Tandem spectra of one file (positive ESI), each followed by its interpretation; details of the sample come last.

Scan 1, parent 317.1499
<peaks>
86.0966, 10.99% = C5H12N+
106.0500, 16.56% = C3H8NO3+
134.0599, 4.44% = C8H8NO+
136.0760, 22.08% = C8H10NO+
148.0759, 71.88% = C9H10NO+
166.0865, 75.68% = C9H12NO2+
174.0920, 10.71% = C11H12NO+
176.0710, 7.81% = C10H10NO2+
184.1333, 6.07%
194.0814, 100.00% = C10H12NO3+
229.1339, 11.61% = C14H17N2O+ (C3H4O3 lost)
257.1282, 4.96% = C15H17N2O2+ (C2H4O2 lost)
271.1444, 24.05% = C16H19N2O2+ (CH2O2 lost)
299.1382, 16.16%
</peaks>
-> Composition C17H21N2O4+; not identified further. Retention 5.9 min.

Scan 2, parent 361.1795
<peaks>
84.0446, 19.35% = C4H6NO+
93.0701, 4.38% = C7H9+
113.0420, 5.89% = C6H9S+
127.0579, 5.02% = C7H11S+
130.0500, 7.79% = C5H8NO3+
135.1169, 12.35% = C10H15+
169.1048, 96.73% = C10H17S+
181.1227, 4.71% = C11H17O2+
186.1314, 21.24% = C10H20NS+
215.1104, 100.00% = C11H19O2S+
232.1370, 25.05% = C11H22NO2S+
298.1475, 5.27% = C15H24NO3S+ (CH5NO2 lost)
344.1526, 4.47% = C16H26NO5S+ (NH3 lost)
361.1795, 16.37% = C16H29N2O5S+ (precursor)
</peaks>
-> Ion formula probably C16H29N2O5S+. Retention 5.9 min.

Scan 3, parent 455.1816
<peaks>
86.0966, 67.68% = C5H12N+
119.0731, 8.54%
123.0418, 12.68%
223.0757, 6.77% = C15H11O2+
225.0918, 17.91% = C15H13O2+
240.1020, 46.19% = C15H14NO2+
267.1198, 7.06% = C9H19N2O7+
268.0963, 7.32% = C16H14NO3+
286.1078, 14.11% = C16H16NO4+
295.1507, 7.48%
381.1823, 55.27% = C22H25N2O4+ (C2H2O3 lost)
399.1920, 14.83% = C22H27N2O5+ (C2O2 lost)
409.1762, 40.84% = C23H25N2O5+ (CH2O2 lost)
427.1865, 100.00% = C23H27N2O6+ (CO lost)
</peaks>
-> C24H27N2O7+; most likely C24H26N2O7 as [M+H]+. No structure assigned. Retention 6.1 min.

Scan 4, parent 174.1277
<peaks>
92.0495, 18.49% = C6H6N+ (C6H10 lost)
93.0574, 99.71% = C6H7N+•
94.0652, 8.81% = C6H8N+ (C6H8 lost)
106.0652, 45.95% = C7H8N+ (C5H8 lost)
118.0652, 20.06% = C8H8N+ (C4H8 lost)
120.0808, 10.39% = C8H10N+ (C4H6 lost)
130.0652, 14.32% = C9H8N+ (C3H8 lost)
132.0808, 58.30% = C9H10N+ (C3H6 lost)
133.0890, 15.30% = C9H11N+•
141.1042, 85.84%
146.0965, 23.12% = C10H12N+ (C2H4 lost)
147.1043, 26.78% = C10H13N+•
170.0966, 11.00%
174.1278, 100.00% = C12H16N+ (precursor)
</peaks>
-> Composition C12H16N+; not identified further. Retention 6.5 min.

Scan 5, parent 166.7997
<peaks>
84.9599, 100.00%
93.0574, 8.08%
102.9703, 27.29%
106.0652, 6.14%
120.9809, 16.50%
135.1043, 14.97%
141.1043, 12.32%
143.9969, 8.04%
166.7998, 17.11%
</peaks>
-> Unknown. Retention 6.5 min.

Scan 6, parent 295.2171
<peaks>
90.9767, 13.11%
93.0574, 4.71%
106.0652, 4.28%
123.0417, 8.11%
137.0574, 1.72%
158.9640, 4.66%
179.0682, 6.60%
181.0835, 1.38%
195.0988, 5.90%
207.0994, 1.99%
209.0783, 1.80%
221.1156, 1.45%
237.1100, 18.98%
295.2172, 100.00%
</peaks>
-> Unassigned. Retention 7.2 min.

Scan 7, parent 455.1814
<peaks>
86.0966, 52.25% = C5H12N+
123.0415, 13.65%
209.0790, 19.04%
223.0751, 8.43% = C15H11O2+
225.0915, 15.54% = C15H13O2+
240.1024, 48.17% = C15H14NO2+
267.1204, 12.70%
268.0970, 10.01% = C16H14NO3+
286.1081, 12.12% = C16H16NO4+
296.0930, 7.62% = C17H14NO4+
381.1816, 53.66% = C22H25N2O4+ (C2H2O3 lost)
399.1914, 9.28% = C22H27N2O5+ (C2O2 lost)
409.1765, 37.48% = C23H25N2O5+ (CH2O2 lost)
427.1868, 100.00% = C23H27N2O6+ (CO lost)
</peaks>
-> C24H27N2O7+; most likely C24H26N2O7 as [M+H]+. No structure assigned. Retention 7.4 min.

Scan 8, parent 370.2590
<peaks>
91.0543, 74.80% = C7H7+
93.0699, 54.39% = C7H9+
105.0699, 58.69% = C8H9+
117.0699, 100.00% = C9H9+
119.0855, 47.53% = C9H11+
131.0855, 97.46% = C10H11+
133.1011, 52.73% = C10H13+
145.1012, 56.40% = C11H13+
157.1013, 70.21% = C12H13+
169.1011, 48.34% = C13H13+
173.1325, 54.59% = C13H17+
183.1168, 75.10% = C14H15+
187.1117, 47.31% = C13H15O+
201.1274, 72.27% = C14H17O+
</peaks>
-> Composition C20H36NO5+; not identified further. Retention 7.7 min.

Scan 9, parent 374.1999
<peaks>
85.0650, 30.32% = C5H9O+
155.0890, 9.94% = C9H15S+
157.1047, 15.15% = C9H17S+
167.0891, 9.48% = C10H15S+
184.1152, 5.94% = C10H18NS+
185.0995, 49.17% = C10H17OS+
202.1260, 12.96% = C10H20NOS+
213.0945, 24.99% = C11H17O2S+
230.1210, 12.60% = C11H20NO2S+
231.1055, 4.21% = C11H19O3S+
248.1317, 100.00% = C11H22NO3S+
356.1892, 6.38% = C18H30NO4S+ (H2O lost)
374.1998, 28.03% = C18H32NO5S+ (precursor)
</peaks>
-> C18H32NO5S+; most likely C18H31NO5S as [M+H]+. No structure assigned. Retention 7.7 min.

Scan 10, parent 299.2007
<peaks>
91.0544, 15.62% = C7H7+
105.0700, 15.84% = C8H9+
129.0699, 22.68% = C10H9+
131.0856, 16.31% = C10H11+
133.1012, 18.57% = C10H13+
143.0856, 25.46% = C11H11+
157.1013, 18.01% = C12H13+
171.1170, 30.49% = C13H15+
185.1327, 21.85% = C14H17+
189.1276, 27.73% = C13H17O+
197.1326, 15.71% = C15H17+
263.1798, 21.58% = C20H23+ (2 H2O lost)
281.1906, 27.51% = C20H25O+ (H2O lost)
299.2008, 100.00% = C20H27O2+ (precursor)
</peaks>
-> Composition C20H27O2+; not identified further. Retention 7.8 min.

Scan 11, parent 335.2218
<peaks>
79.0545, 41.67% = C6H7+
81.0701, 60.25% = C6H9+
91.0543, 48.44% = C7H7+
93.0700, 75.83% = C7H9+
105.0700, 47.78% = C8H9+
131.0855, 46.36% = C10H11+
133.1012, 59.62% = C10H13+
135.1170, 49.58% = C10H15+
139.0755, 46.41% = C8H11O2+
147.1170, 43.90% = C11H15+
161.1326, 45.17% = C12H17+
171.1171, 41.28% = C13H15+
281.1899, 40.23% = C20H25O+ (3 H2O lost)
299.2007, 100.00% = C20H27O2+ (2 H2O lost)
</peaks>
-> Composition C20H31O4+; not identified further. Retention 7.8 min.

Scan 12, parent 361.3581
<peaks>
81.0701, 18.42% = C6H9+
84.0810, 97.56% = C5H10N+
86.0965, 4.10% = C5H12N+
95.0857, 5.73% = C7H11+
98.0964, 4.70% = C6H12N+
101.1074, 20.67% = C5H13N2+
138.1277, 5.67% = C9H16N+
140.1434, 6.85% = C9H18N+
169.1699, 6.05% = C10H21N2+
290.2846, 12.21% = C20H36N+ (C4H9N lost)
361.3580, 100.00% = C24H45N2+ (precursor)
</peaks>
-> C24H45N2+; most likely C24H44N2 as [M+H]+. No structure assigned. Retention 8.1 min.

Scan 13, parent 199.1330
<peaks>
81.0701, 6.51% = C6H9+
93.0700, 8.76% = C7H9+
95.0856, 10.91% = C7H11+
107.0857, 15.67% = C8H11+ (C3H8O3 lost)
111.0442, 100.00% = C6H7O2+ (C5H12O lost)
125.0026, 7.76%
125.0598, 22.50% = C7H9O2+ (C4H10O lost)
135.0804, 14.98% = C9H11O+ (C2H8O2 lost)
135.1169, 25.44% = C10H15+ (CH2O2 + H2O lost)
145.1013, 20.06% = C11H13+ (3 H2O lost)
153.1275, 6.81% = C10H17O+ (CH2O2 lost)
158.1541, 47.02%
163.1119, 27.95% = C11H15O+ (2 H2O lost)
181.1224, 44.31% = C11H17O2+ (H2O lost)
</peaks>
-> C11H19O3+; most likely C11H18O3 as [M+H]+. No structure assigned. Retention 8.1 min.

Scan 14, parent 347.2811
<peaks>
80.9481, 2.98%
90.9766, 0.82%
93.0699, 0.91% = C7H9+
95.0856, 1.41% = C7H11+
149.0602, 1.16%
150.0914, 2.13% = C9H12NO+
192.1132, 9.83% = C10H14N3O+
246.1854, 0.96% = C16H24NO+
285.2335, 2.20% = C19H29N2+ (CH6N2O lost)
288.2328, 19.26% = C19H30NO+ (CH5N3 lost)
305.2610, 0.85%
329.2675, 1.60%
330.2546, 11.51% = C20H32N3O+ (NH3 lost)
347.2810, 100.00% = C20H35N4O+ (precursor)
</peaks>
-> Composition C20H35N4O+; not identified further. Retention 8.2 min.

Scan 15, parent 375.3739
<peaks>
84.0810, 78.86% = C5H10N+
86.0966, 6.56% = C5H12N+
98.0965, 100.00% = C6H12N+
115.1231, 15.50% = C6H15N2+
375.3737, 34.11% = C25H47N2+ (precursor)
</peaks>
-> The ion is best explained as C25H47N2+. Retention 8.3 min.

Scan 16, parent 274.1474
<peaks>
93.0701, 4.46% = C7H9+
127.0577, 20.09% = C7H11S+
135.1169, 8.17% = C10H15+
157.1047, 12.32% = C9H17S+
169.1047, 100.00% = C10H17S+
186.1312, 6.72% = C10H20NS+ (C3H4O3 lost)
215.1103, 34.30% = C11H19O2S+ (C2H5NO lost)
228.1419, 17.99% = C12H22NOS+ (CH2O2 lost)
232.1368, 11.81% = C11H22NO2S+ (C2H2O lost)
</peaks>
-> C13H24NO3S+; most likely C13H23NO3S as [M+H]+. No structure assigned. Retention 8.3 min.

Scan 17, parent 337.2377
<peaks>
79.0545, 36.91% = C6H7+
81.0701, 100.00% = C6H9+
91.0543, 43.29% = C7H7+
93.0700, 65.33% = C7H9+
95.0856, 72.12% = C7H11+
117.0700, 32.01% = C9H9+
119.0855, 41.43% = C9H11+
131.0858, 37.16% = C10H11+
133.1012, 31.81% = C10H13+
139.0755, 60.99% = C8H11O2+
147.0803, 32.74% = C10H11O+
283.2059, 39.14% = C20H27O+ (3 H2O lost)
301.2168, 89.36% = C20H29O2+ (2 H2O lost)
319.2264, 31.74% = C20H31O3+ (H2O lost)
</peaks>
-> Composition C20H33O4+; not identified further. Retention 8.5 min.

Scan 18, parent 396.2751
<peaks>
79.0545, 47.02% = C6H7+
91.0543, 87.65% = C7H7+
93.0699, 67.82% = C7H9+
95.0855, 46.61% = C7H11+
105.0699, 52.59% = C8H9+
117.0699, 61.04% = C9H9+
119.0856, 60.69% = C9H11+
131.0856, 83.54% = C10H11+
141.0698, 43.46% = C11H9+
143.0856, 51.61% = C11H11+
145.1012, 89.21% = C11H13+
159.1169, 65.62% = C12H15+
169.1013, 100.00% = C13H13+
187.1118, 82.47% = C13H15O+
</peaks>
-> Composition C22H38NO5+; not identified further. Retention 8.5 min.

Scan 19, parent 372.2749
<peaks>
79.0544, 13.35% = C6H7+
81.0701, 17.93% = C6H9+
91.0543, 10.21% = C7H7+
93.0699, 30.27% = C7H9+
95.0491, 9.87% = C6H7O+
95.0855, 9.44% = C7H11+
109.0648, 10.98% = C7H9O+
111.0805, 34.79% = C7H11O+
137.0597, 28.71% = C8H9O2+
139.0753, 100.00% = C8H11O2+
149.1324, 9.13% = C11H17+
157.0860, 21.24% = C8H13O3+
217.1586, 8.27%
301.2162, 21.00% = C20H29O2+ (H9NO3 lost)
</peaks>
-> C20H38NO5+; most likely C20H34O5 as [M+NH4]+. No structure assigned. Class: Fatty Acyls. Retention 8.6 min.

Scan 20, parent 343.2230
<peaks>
86.0966, 100.00% = C5H12N+
118.0862, 16.44% = C5H12NO2+
123.0416, 4.47%
132.1020, 48.88% = C6H14NO2+
184.1332, 12.17% = C10H18NO2+
198.1490, 6.54% = C11H20NO2+
240.2318, 5.26% = C15H30NO+
</peaks>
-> C17H31N2O5+; most likely C17H30N2O5 as [M+H]+. No structure assigned. Retention 8.7 min.
Ranked candidates for C17H30N2O5 [M+H]+: 0.07 CC(C)CC(=O)C(=O)NC(CC(C)C)C(=O)NC(C(=O)O)C(C)C (in silico) | 0.03 CCC(C)C(=O)C(=O)NC(CC(C)C)C(=O)NC(C(=O)O)C(C)C (in silico) | 0.90 something else

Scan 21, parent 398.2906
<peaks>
79.0545, 55.66% = C6H7+
81.0701, 60.35% = C6H9+
91.0543, 71.39% = C7H7+
93.0700, 82.62% = C7H9+
95.0856, 58.25% = C7H11+
105.0700, 66.85% = C8H9+
119.0856, 63.53% = C9H11+
121.1013, 87.01% = C9H13+
131.0856, 61.08% = C10H11+
133.1012, 55.66% = C10H13+
147.1169, 69.24% = C11H15+
167.1068, 100.00% = C10H15O2+
171.1170, 70.85% = C13H15+
189.1275, 64.31% = C13H17O+
</peaks>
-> C22H40NO5+; most likely C22H36O5 as [M+NH4]+. No structure assigned. Retention 8.7 min.

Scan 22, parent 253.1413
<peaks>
97.0649, 1.79% = C6H9O+
107.0856, 1.70% = C8H11+
109.1012, 2.20% = C8H13+
115.0756, 1.68% = C6H11O2+
121.0624, 2.78% = C6H10NaO+
123.0417, 14.72% = C5H8NaO2+
123.0806, 1.98% = C8H11O+
137.0577, 5.68% = C6H10NaO2+
137.0959, 1.85% = C9H13O+
149.1325, 1.90% = C11H17+
179.0679, 5.68% = C8H12NaO3+ (C4H10O lost)
195.1003, 7.20% = C9H16NaO3+ (C3H6O lost)
235.1688, 1.75%
253.1413, 100.00% = C12H22NaO4+ (precursor)
</peaks>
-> C12H22NaO4+; most likely C12H22O4 as [M+Na]+. No structure assigned. Retention 8.8 min.

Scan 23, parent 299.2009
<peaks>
91.0542, 18.02% = C7H7+
93.0700, 26.29% = C7H9+
105.0702, 17.90% = C8H9+
117.0700, 19.90% = C9H9+
119.0858, 25.73% = C9H11+
129.0701, 31.79% = C10H9+
131.0858, 23.85% = C10H11+
143.0856, 31.05% = C11H11+
157.1015, 21.62% = C12H13+
169.1010, 24.50% = C13H13+
171.1169, 22.72% = C13H15+
185.1323, 18.65% = C14H17+
281.1906, 21.69% = C20H25O+ (H2O lost)
299.2018, 100.00% = C20H27O2+ (precursor)
</peaks>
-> Composition C20H27O2+; not identified further. Retention 8.9 min.

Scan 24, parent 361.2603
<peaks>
81.0702, 2.22% = C6H9+
95.0856, 2.52% = C7H11+
107.0856, 1.07% = C8H11+
109.1013, 2.41% = C8H13+
135.1167, 1.13% = C10H15+
140.1433, 1.67% = C9H18N+
149.1330, 1.47% = C11H17+
157.1703, 1.43% = C9H21N2+
260.1646, 14.06% = C16H22NO2+
301.2295, 1.61%
302.2117, 21.07% = C19H28NO2+ (CH5N3 lost)
319.2379, 1.39% = C19H31N2O2+ (CH2N2 lost)
344.2344, 2.69% = C20H30N3O2+ (NH3 lost)
361.2602, 100.00% = C20H33N4O2+ (precursor)
</peaks>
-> Composition C20H33N4O2+; not identified further. Retention 8.9 min.

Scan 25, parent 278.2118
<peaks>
81.0701, 3.44% = C6H9+
97.0650, 5.92% = C6H9O+
109.0653, 1.95% = C7H9O+
111.0442, 3.24% = C6H7O2+
112.0475, 1.86%
115.0754, 4.10% = C6H11O2+
122.0600, 3.49% = C7H8NO+
137.0598, 23.33% = C8H9O2+
138.0632, 20.01%
140.0706, 12.52% = C7H10NO2+
204.1824, 1.88%
232.1776, 2.59%
260.2009, 2.83% = C17H26NO+ (H2O lost)
278.2116, 100.00% = C17H28NO2+ (precursor)
</peaks>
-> Composition C17H28NO2+; not identified further. Retention 8.9 min.

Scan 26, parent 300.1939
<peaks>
89.0599, 31.93%
109.1009, 3.66% = C8H13+
123.0809, 4.79% = C8H11O+
133.0861, 18.58%
137.0963, 3.77% = C9H13O+
177.1120, 6.59%
188.1431, 3.92% = C13H18N+
247.1698, 5.15% = C16H23O2+ (CH4NNa lost)
262.7036, 5.84%
265.1790, 5.32%
274.7039, 4.47%
283.1749, 14.73%
295.2161, 4.66%
300.1935, 100.00% = C17H27NNaO2+ (precursor)
</peaks>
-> Composition C17H27NNaO2+; not identified further. This ion alone may not settle the call. Retention 8.9 min.

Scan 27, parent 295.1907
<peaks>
81.0701, 7.04% = C6H9+
90.9767, 6.20%
111.0441, 12.79% = C6H7O2+
135.1168, 4.34% = C10H15+
137.0597, 100.00% = C8H9O2+
147.1168, 5.01% = C11H15+
161.0960, 5.44% = C11H13O+
175.1118, 4.86% = C12H15O+
203.1795, 8.47% = C15H23+ (C2H4O4 lost)
231.1745, 13.57% = C16H23O+ (CH2O2 + H2O lost)
237.1098, 6.61%
249.1850, 12.02% = C16H25O2+ (CH2O2 lost)
277.1799, 37.62% = C17H25O3+ (H2O lost)
295.1902, 19.21% = C17H27O4+ (precursor)
</peaks>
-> Composition C17H27O4+; not identified further. Retention 8.9 min.

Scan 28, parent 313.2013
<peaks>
81.0701, 7.42% = C6H9+
111.0442, 12.96% = C6H7O2+
123.0417, 4.90%
135.1169, 5.26% = C10H15+
137.0597, 100.00% = C8H9O2+
147.1169, 5.58% = C11H15+
149.0965, 4.64% = C10H13O+
161.0960, 5.44% = C11H13O+
175.1118, 5.48%
203.1795, 10.16% = C15H23+
231.1745, 16.16% = C16H23O+ (CH6O4 lost)
249.1850, 16.65% = C16H25O2+ (CH2O2 + H2O lost)
277.1800, 66.70% = C17H25O3+ (2 H2O lost)
295.1906, 34.47% = C17H27O4+ (H2O lost)
</peaks>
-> Composition C17H29O5+; not identified further. Retention 8.9 min.

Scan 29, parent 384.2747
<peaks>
81.0701, 26.81% = C6H9+
91.0543, 57.08% = C7H7+
93.0699, 40.55% = C7H9+
105.0699, 48.97% = C8H9+
111.0805, 41.58% = C7H11O+
117.0698, 31.40% = C9H9+
119.0855, 62.74% = C9H11+
133.1012, 43.51% = C10H13+
137.0597, 25.12% = C8H9O2+
139.0754, 100.00% = C8H11O2+
147.1168, 31.15% = C11H15+
161.0962, 42.80% = C11H13O+
161.1326, 43.63% = C12H17+
189.1275, 29.79% = C13H17O+
</peaks>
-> Composition C21H38NO5+; not identified further. Retention 8.9 min.

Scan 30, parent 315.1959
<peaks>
117.0700, 22.61% = C9H9+
129.0699, 42.31% = C10H9+
131.0855, 20.52% = C10H11+
155.0858, 28.49% = C12H11+
157.1012, 34.86% = C12H13+
169.1012, 20.12% = C13H13+
181.1015, 20.51% = C14H13+
195.1166, 22.08% = C15H15+
223.1483, 39.01% = C17H19+ (C3H8O3 lost)
241.1588, 28.71% = C17H21O+ (C3H6O2 lost)
249.1489, 100.00% = C15H21O3+ (C5H6 lost)
279.1745, 30.49% = C20H23O+ (2 H2O lost)
297.1852, 45.12% = C20H25O2+ (H2O lost)
315.1952, 49.00% = C20H27O3+ (precursor)
</peaks>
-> Composition C20H27O3+; not identified further. Retention 9.0 min.

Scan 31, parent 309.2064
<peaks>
81.0700, 6.62% = C6H9+
85.0649, 20.53% = C5H9O+
95.0492, 33.23% = C6H7O+
107.0855, 8.40% = C8H11+
109.0649, 36.69% = C7H9O+
113.0597, 100.00% = C6H9O2+
123.0417, 7.74%
131.0856, 7.46% = C10H11+
135.0804, 40.65% = C9H11O+
179.0672, 6.51%
217.1590, 13.07% = C15H21O+ (C3H8O3 lost)
251.1259, 10.39%
273.1850, 16.00% = C18H25O2+ (2 H2O lost)
291.1955, 29.93% = C18H27O3+ (H2O lost)
</peaks>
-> Composition C18H29O4+; not identified further. Retention 9.0 min.

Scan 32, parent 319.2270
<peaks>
81.0700, 28.49% = C6H9+
91.0543, 32.13% = C7H7+
93.0700, 46.04% = C7H9+
95.0857, 27.32% = C7H11+
105.0699, 31.71% = C8H9+
117.0699, 40.26% = C9H9+
119.0856, 32.86% = C9H11+
121.1013, 25.02% = C9H13+
131.0855, 27.91% = C10H11+
145.1013, 31.27% = C11H13+
199.1115, 29.59%
283.2034, 41.02%
301.2158, 100.00% = C20H29O2+ (H2O lost)
319.2271, 46.07% = C20H31O3+ (precursor)
</peaks>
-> Composition C20H31O3+; not identified further. Retention 9.0 min.

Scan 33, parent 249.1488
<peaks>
79.0542, 4.90% = C6H7+
81.0701, 10.68% = C6H9+
91.0539, 4.01% = C7H7+
95.0851, 4.37% = C7H11+
107.0856, 9.39% = C8H11+
109.0644, 5.12% = C7H9O+
111.0440, 6.60% = C6H7O2+
135.0804, 18.60% = C9H11O+
137.0598, 63.23% = C8H9O2+
185.1317, 4.72% = C14H17+ (CH2O2 + H2O lost)
191.0669, 4.74%
203.1434, 6.05% = C14H19O+ (CH2O2 lost)
213.1265, 4.67%
249.1492, 100.00% = C15H21O3+ (precursor)
</peaks>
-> C15H21O3+; most likely C15H20O3 as [M+H]+. No structure assigned. Retention 9.1 min.

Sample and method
Species named by the depositors: Coral
Acquired on: Q Exactive
Title: Coral Organelles
Keywords: Coral, non-targted metabolomics
